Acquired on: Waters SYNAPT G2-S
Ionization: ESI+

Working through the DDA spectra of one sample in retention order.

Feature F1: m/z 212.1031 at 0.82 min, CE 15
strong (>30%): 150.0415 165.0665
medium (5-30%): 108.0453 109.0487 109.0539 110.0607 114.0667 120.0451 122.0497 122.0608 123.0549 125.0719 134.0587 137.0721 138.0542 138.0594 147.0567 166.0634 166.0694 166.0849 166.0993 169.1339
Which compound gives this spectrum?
Tentative composition C9H14N3O3+.
Assigned peaks: 165.0665: C8H9N2O2+ (loss of CH5NO) | 147.0567: C8H7N2O+ (loss of CH7NO2) | 138.0542: C7H8NO2+ (loss of C2H6N2O) | 137.0721: C7H9N2O+ (loss of C2H5NO2) | 125.0719: C6H9N2O+ (loss of C3H5NO2) | 123.0549: C6H7N2O+ (loss of C3H7NO2) | 122.0608: C7H8NO+ (loss of C2H6N2O2) | 120.0451: C7H6NO+ (loss of C2H8N2O2) | 114.0667: C4H8N3O+ (loss of C5H6O2) | 110.0607: C6H8NO+ (loss of C3H6N2O2) | 108.0453: C6H6NO+ (loss of C3H8N2O2)

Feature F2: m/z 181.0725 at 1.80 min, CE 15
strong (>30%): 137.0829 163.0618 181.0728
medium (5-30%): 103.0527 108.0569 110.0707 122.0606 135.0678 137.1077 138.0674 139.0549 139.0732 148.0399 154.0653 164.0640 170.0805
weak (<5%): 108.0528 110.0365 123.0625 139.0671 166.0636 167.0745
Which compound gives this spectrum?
[M+H]+ of C7H8N4O2. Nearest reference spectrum Theobromine, c12c(=O)[nH]c(=O)n(C)c1ncn2C; the fit is partial, so an isomer is as likely.
Assigned peaks: 181.0728: C7H9N4O2+ (precursor) | 163.0618: C7H7N4O+ (loss of H2O) | 138.0674: C6H8N3O+ (loss of HNCO) | 137.0829: C6H9N4+ (loss of CO2) | 135.0678: C6H7N4+ (loss of CH2O2) | 110.0707: C5H8N3+ (loss of C2HNO2)

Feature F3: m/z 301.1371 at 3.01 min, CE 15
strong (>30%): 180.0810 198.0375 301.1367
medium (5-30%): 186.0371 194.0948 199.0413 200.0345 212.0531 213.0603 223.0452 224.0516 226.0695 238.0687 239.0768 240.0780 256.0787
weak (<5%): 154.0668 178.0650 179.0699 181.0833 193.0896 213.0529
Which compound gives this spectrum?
C17H21N2OS+; most likely C17H20N2OS as [M+H]+. No structure assigned. Likely class: Benzothiazines.
Assigned peaks: 301.1367: C17H21N2OS+ (precursor) | 256.0787: C15H14NOS+ (loss of C2H7N) | 238.0687: C15H12NS+ (loss of C2H9NO) | 226.0695: C14H12NS+ (loss of C3H9NO) | 224.0516: C14H10NS+ (loss of C3H11NO) | 212.0531: C13H10NS+ (loss of C4H11NO) | 198.0375: C12H8NS+ (loss of C5H13NO) | 186.0371: C11H8NS+ (loss of C6H13NO) | 180.0810: C13H10N+ (loss of C4H11NOS)
Chance of each structure for C17H20N2OS [M+H]+: Promethazine sulfoxide, CC(CN1c2ccccc2S(=O)c2ccccc21)N(C)C, p=45% | promazine sulfoxide, CN(C)CCCN1c2ccccc2S(=O)c2ccccc21, p=18% | CN(C)CCC[N+]1([O-])c2ccccc2Sc2ccccc21, p=5% | other, p=32%
